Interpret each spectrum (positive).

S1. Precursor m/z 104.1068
strong (>30%): 104.1069 [precursor]
medium (5-30%): 58.0655 [C3H8N+ dimethyliminium] 60.0812 [C3H10N+ protonated trimethylamine]
weak (<5%): 97.0076 86.0964 [C5H12N+ (H2O lost)]
Assignment: Best structure, with high confidence: Choline, C[N+](C)(C)CCO (C5H14NO, [M]+). Class: Organonitrogen compounds. (p = 0.92). Observed at 17 s.
Possible structures for C5H14NO [M]+ (probability): 0.92 Choline, C[N+](C)(C)CCO; 0.08 something else

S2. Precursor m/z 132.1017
strong (>30%): 86.0964 [C5H12N+ (CH2O2 lost)]
medium (5-30%): 122.0191 99.0032 72.9373 69.0701 [C5H9+ (CH5NO2 lost)] 113.9635 90.9476
weak (<5%): 97.0076 87.0996 90.9032
Assignment: Likely formula C6H13NO2 ([M+H]+, ion C6H14NO2+). Class: Carboxylic acids and derivatives. (p = 0.98). Observed at 21 s.
Possible structures for C6H13NO2 [M+H]+ (probability): 0.29 Leucine, CC(C)CC(N)C(=O)O; 0.12 Isoleucine, CCC(C)C(N)C(=O)O; 0.05 Norleucine, CCCCC(N)C(=O)O; 0.54 something else

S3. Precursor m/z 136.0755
strong (>30%): 91.0542 [C7H7+ (CH3NO lost)] 136.0756 [precursor] 119.0491 [C8H7O+ (NH3 lost)]
medium (5-30%): 122.0194 109.0759 107.0487 [C7H7O+ (CH3N lost)] 108.0559 94.0397
weak (<5%): 130.9824 72.9375 60.0254
Assignment: Ion formula C8H10NO+; adduct and structure open. May be an in-source fragment. (p = 1.00). Observed at 21 s.

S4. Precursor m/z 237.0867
strong (>30%): 136.0755 [C8H10NO+] 174.0548 [C10H8NO2+ (CH5NO2 lost)] 146.0599 [C9H8NO+ (C2H5NO3 lost)] 192.0652 [C10H10NO3+ (CH3NO lost)] 94.0651 [C6H8N+] 150.0551 [C8H8NO2+ (*C(=O)c1ccccc1NC=O)]
medium (5-30%): 202.0498 [C11H8NO3+ (H2O + NH3 lost)] 213.9229 220.0607 [C11H10NO4+ (NH3 lost)] 118.0650 [C8H8N+] 164.0703 [C9H10NO2+ (*CC(=O)c1ccccc1NC=O)] 120.0443 [C7H6NO+ (*c1ccccc1NC=O)] 55.9350 90.9765 237.0856 [precursor] 99.0074 [C4H3O3+]
weak (<5%): 84.9598 189.8312 163.0859 [C9H11N2O+ (C2H2O3 lost)] 183.9128 204.0250
Assignment: Level 2: Formylkynurenine | C11H12N2O4 | [M+H]+ | NC(CC(=O)c1ccccc1NC=O)C(=O)O. Observed at 35 s.

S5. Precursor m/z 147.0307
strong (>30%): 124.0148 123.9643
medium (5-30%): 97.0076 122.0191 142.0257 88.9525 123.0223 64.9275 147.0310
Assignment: Unassigned. Observed at 69 s.

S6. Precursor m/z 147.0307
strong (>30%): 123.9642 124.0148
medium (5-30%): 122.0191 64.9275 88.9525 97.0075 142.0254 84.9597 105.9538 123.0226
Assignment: No annotation. Observed at 227 s.

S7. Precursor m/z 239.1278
strong (>30%): 105.0336 [C7H5O+] 163.0753 [C10H11O2+ (C3H8O2 lost)] 59.0496 [C3H7O+]
medium (5-30%): 89.0598 [C4H9O2+] 234.9620 84.9596 61.0183 75.1015
weak (<5%): 66.9775
Assignment: Likely formula C13H18O4 ([M+H]+, ion C13H19O4+). (p = 0.97). Observed at 323 s.
Possible structures for C13H18O4 [M+H]+ (probability): 0.14 2-[2-(2-methoxyethoxy)ethoxy]-1-phenylethanone, COCCOCCOCC(=O)c1ccccc1; 0.09 1-(2-hydroxypropoxy)propan-2-yl benzoate, CC(O)COCC(C)OC(=O)c1ccccc1; 0.77 something else

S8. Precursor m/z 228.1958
strong (>30%): 95.0854 [C7H11+] 109.1010 [C8H13+] 175.1484 [C13H19+ (2 H2O + NH3 lost)]
medium (5-30%): 83.0855 [C6H11+] 193.1586 [C13H21O+ (H2O + NH3 lost)] 81.0700 [C6H9+] 119.0854 [C9H11+] 67.0546 [C5H7+] 181.9504 181.1596 97.1008 [C7H13+] 133.1014 [C10H13+ (C3H13NO2 lost)] 163.9407 129.0223 116.9517 163.9646 105.9947 210.9738 119.9750
Assignment: Ion formula C13H26NO2+; adduct and structure open. (p = 1.00). Observed at 341 s.

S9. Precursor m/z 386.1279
strong (>30%): 386.1278 [precursor] 229.1082 [C12H13N4O+]
medium (5-30%): 230.1148 231.1248 [C12H15N4O+] 232.9284 156.0111 [C6H6NO2S+]
weak (<5%): 97.0649 [C6H9O+] 320.1489 [C18H18N5O+ (H2O2S lost)] 106.0649 [C7H8N+] 108.0442 [C6H6NO+] 250.9382 311.0815 109.0643 [C7H9O+] 126.0900 52.0798
Assignment: Likely formula C18H19N5O3S ([M+H]+, ion C18H20N5O3S+). (p = 0.98). Observed at 372 s.
Possible structures for C18H19N5O3S [M+H]+ (probability): 0.11 Nc1ccc(S(=O)(=O)Nc2nc3ccccc3nc2N2CCOCC2)cc1; 0.89 something else

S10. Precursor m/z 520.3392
strong (>30%): 184.0733 [C5H15NO4P+] 104.1069 [C5H14NO+]
medium (5-30%): 86.0965 [C5H12N+] 520.3394 [precursor] 125.0001 [C2H6O4P+] 502.3286 [C26H49NO6P+ (H2O lost)]
weak (<5%): 60.0812 185.0771
Assignment: LPC 18:2, C26H50NO7P, [M+H]+; lysophosphatidylcholine by its class-specific fragments. Double-bond position and branching are not determined. Observed at 416 s.

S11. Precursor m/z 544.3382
strong (>30%): 184.0732 [C5H15NO4P+] 104.1070 [C5H14NO+]
medium (5-30%): 86.0966 [C5H12N+] 80.9480
weak (<5%): 60.0812 [C3H10N+] 544.3401 [precursor] 337.6674 124.9995 136.8479 485.8118 179.8240 82.0880
Assignment: LPC 20:4, C28H50NO7P, [M+H]+; lysophosphatidylcholine by its class-specific fragments. Double-bond position and branching are not determined. Observed at 417 s.

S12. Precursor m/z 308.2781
strong (>30%): 89.0596 151.0967 [C6H15O4+] 133.0859
medium (5-30%): 57.0703 [C4H9+] 85.1012 [C6H13+] 71.0856 [C5H11+] 291.2537 [C16H35O4+ (NH3 lost)] 234.1474
Assignment: Likely formula C16H34O4 ([M+NH4]+, ion C16H38NO4+). Class: Organooxygen compounds. (p = 0.97). Observed at 432 s.
Possible structures for C16H34O4 [M+NH4]+ (probability): 0.49 2-[2-(2-decoxyethoxy)ethoxy]ethanol, CCCCCCCCCCOCCOCCOCCO; 0.14 2-[2-[2-(8-methylnonoxy)ethoxy]ethoxy]ethanol, CC(C)CCCCCCCOCCOCCOCCO; 0.06 2-[2-[2-(3-methylnonoxy)ethoxy]ethoxy]ethanol, CCCCCCC(C)CCOCCOCCOCCO; 0.04 2-[2-[2-(7-methylnonoxy)ethoxy]ethoxy]ethanol, CCC(C)CCCCCCOCCOCCOCCO; 0.27 something else

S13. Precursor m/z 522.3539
strong (>30%): 184.0734 [C5H15NO4P+] 104.1069 [C5H14NO+]
medium (5-30%): 86.0965 [C5H12N+] 522.3553 [precursor] 125.0000 [C2H6O4P+]
weak (<5%): 135.8378 474.3989
Assignment: Lipid: LPC 18:1 (C26H52NO7P, [M+H]+). Observed at 434 s.

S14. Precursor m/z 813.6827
strong (>30%): 184.0733 [C5H15NO4P+]
medium (5-30%): 86.0964 [C5H12N+] 185.0772
weak (<5%): 124.9993 [C2H6O4P+] 186.0784
Assignment: SM 42:2;O2, C47H93N2O6P, [M+H]+; sphingomyelin by its class-specific fragments. Observed at 439 s.

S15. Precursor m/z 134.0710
strong (>30%): 134.0710 [precursor]
medium (5-30%): 107.0601 [C6H7N2+ (HCN lost)]
weak (<5%): 90.0006 64.9274 93.0447 [C5H5N2+ (C2H3N lost)] 108.0552 [C5H6N3+ (C2H2 lost)] 123.9647 99.0057 94.0651 [C6H8N+ (CN2 lost)] 84.9596 91.0004 91.9294 92.9495 118.0648 88.0212 94.0402 [C4H4N3+ (C3H4 lost)] 106.0653 80.0495 [C5H6N+ (C2H2N2 lost)] 119.9568 93.0572
Assignment: Ion formula C7H8N3+; adduct and structure open. (p = 0.97). Observed at 452 s.

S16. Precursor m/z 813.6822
strong (>30%): 184.0731 [C5H15NO4P+]
medium (5-30%): 86.0963 [C5H12N+] 185.0766 186.0774
weak (<5%): 124.9996 [C2H6O4P+]
Assignment: SM 42:2;O2, C47H93N2O6P, [M+H]+; sphingomyelin by its class-specific fragments. Observed at 469 s.

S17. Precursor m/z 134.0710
strong (>30%): 134.0710 [precursor]
medium (5-30%): 107.0603 [C6H7N2+ (HCN lost)]
weak (<5%): 108.0557 [C5H6N3+ (C2H2 lost)] 93.0446 [C5H5N2+ (C2H3N lost)] 90.0008 80.0494 [C5H6N+ (C2H2N2 lost)] 64.9274 123.9642 106.0652 94.0398 [C4H4N3+ (C3H4 lost)] 108.0805 94.0648 [C6H8N+ (CN2 lost)] 99.0059 81.0445 [C4H5N2+ (C3H3N lost)] 117.0447 [C7H5N2+ (NH3 lost)]
Assignment: Ion formula C7H8N3+; adduct and structure open. (p = 1.00). Observed at 483 s.

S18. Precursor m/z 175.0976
strong (>30%): 175.0979 [precursor]
medium (5-30%): 134.0712 [C7H8N3+ (C2H3N lost)] 158.0712 [C9H8N3+ (NH3 lost)] 151.9383 148.0866 [C8H10N3+ (HCN lost)]
weak (<5%): 147.0916 133.0757 [C8H9N2+ (CH2N2 lost)] 135.0785 [C7H9N3+•] 147.0661 [C7H7N4+ (C2H4 lost)] 135.0663 [C6H7N4+ (C3H4 lost)] 140.9298 149.0813 [C7H9N4+ (C2H2 lost)] 140.0560 99.0289 122.0712 [C6H8N3+ (C3H3N lost)] 117.1476 107.0594 [C6H7N2+ (C3H4N2 lost)] 59.0679
Assignment: Ion formula C9H11N4+; adduct and structure open. (p = 0.99). Observed at 507 s.

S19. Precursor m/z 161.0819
strong (>30%): 161.0816 [precursor]
medium (5-30%): 134.0712 [C7H8N3+ (HCN lost)] 133.0753 120.0551 [C6H6N3+ (C2H3N lost)]
weak (<5%): 144.0548 [C8H6N3+ (NH3 lost)] 119.0598 [C7H7N2+ (CH2N2 lost)] 121.0630 [C6H7N3+•] 106.0645 [C7H8N+ (CHN3 lost)] 121.0752 [C7H9N2+ (CN2 lost)] 121.0883 145.0754 94.0652 [C6H8N+ (C2HN3 lost)] 143.0600 113.9634 135.0904 132.9682 120.0806 94.0709 69.0191 75.0447
Assignment: Ion formula C8H9N4+; adduct and structure open. (p = 1.00). Observed at 521 s.

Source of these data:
Sample origin: Homo sapiens
MS platform: Q Exactive
Sample metadata: method: Kinetex 2.6 um C18; material: serum (NIST SRM 1950); extract: 80% ethanol; dose: dilution factor 625
Project: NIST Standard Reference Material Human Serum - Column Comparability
